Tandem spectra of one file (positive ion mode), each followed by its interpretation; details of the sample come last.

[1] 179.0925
strong (>30%): 137.0820 [C6H9N4+ (C2H2O lost)]
medium (5-30%): 95.0600 [C5H7N2+ (C3H4N2O lost)] 133.1010 179.0913 [C8H11N4O+ precursor]
Assignment: The ion is C8H11N4O+. (p = 1.00). Elutes at 14 s.

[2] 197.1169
strong (>30%): 135.1165 [C10H15+ (CH2O3 lost)] 179.1060 [C11H15O2+ (H2O lost)] 197.1161 [C11H17O3+ precursor]
medium (5-30%): 93.0692 [C7H9+ (C4H8O3 lost)] 104.0708 107.0853 [C8H11+ (C3H6O3 lost)] 113.0818 133.1012 [C10H13+ (CH2O2 + H2O lost)] 137.0589 [C8H9O2+ (C3H8O lost)] 137.0820 151.1111 [C10H15O+ (CH2O2 lost)] 155.0931 161.0961 [C11H13O+ (2 H2O lost)] 179.0924
Assignment: C11H16O3, [M+H]+: Loliolide or an isomer (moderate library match). CC1(C)CC(O)CC2(C)OC(=O)C=C12. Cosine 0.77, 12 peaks. Elutes at 14 s.

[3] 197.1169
strong (>30%): 135.1166 [C10H15+ (CH2O3 lost)] 161.0957 [C11H13O+ (2 H2O lost)] 179.1064 [C11H15O2+ (H2O lost)] 197.1168 [C11H17O3+ precursor]
medium (5-30%): 93.0696 [C7H9+ (C4H8O3 lost)] 107.0851 [C8H11+ (C3H6O3 lost)] 133.1008 [C10H13+ (CH2O2 + H2O lost)] 137.0957 [C9H13O+ (C2H4O2 lost)] 151.1117 [C10H15O+ (CH2O2 lost)]
weak (<5%): 151.0756 [C9H11O2+ (C2H6O lost)] 169.0999
Assignment: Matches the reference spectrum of Loliolide. Formula C11H16O3, ion [M+H]+, structure CC1(C)CC(O)CC2(C)OC(=O)C=C12. Elutes at 53 s.

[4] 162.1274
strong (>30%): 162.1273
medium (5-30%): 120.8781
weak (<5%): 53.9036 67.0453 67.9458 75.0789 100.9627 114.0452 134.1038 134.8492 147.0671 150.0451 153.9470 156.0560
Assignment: No confident match or formula. Elutes at 56 s.

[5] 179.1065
strong (>30%): 133.1011 [C10H13+ (CH2O2 lost)] 179.1062 [C11H15O2+ precursor]
medium (5-30%): 105.0695 [C8H9+ (C3H6O2 lost)] 107.0850 [C8H11+ (C3H4O2 lost)] 119.0853 [C9H11+ (C2H4O2 lost)] 133.0647 [C9H9O+ (C2H6O lost)] 137.0595 [C8H9O2+ (C3H6 lost)] 137.0958 [C9H13O+ (C2H2O lost)] 151.0751 [C9H11O2+ (C2H4 lost)] 151.1115 [C10H15O+ (CO lost)] 161.0596 161.0957 [C11H13O+ (H2O lost)]
weak (<5%): 109.1014 [C8H13+ (C3H2O2 lost)] 123.0435 [C7H7O2+ (C4H8 lost)]
Assignment: The ion is C11H15O2+. (p = 1.00). Elutes at 58 s.

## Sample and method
MS platform: Q Exactive
Run type: blank
Data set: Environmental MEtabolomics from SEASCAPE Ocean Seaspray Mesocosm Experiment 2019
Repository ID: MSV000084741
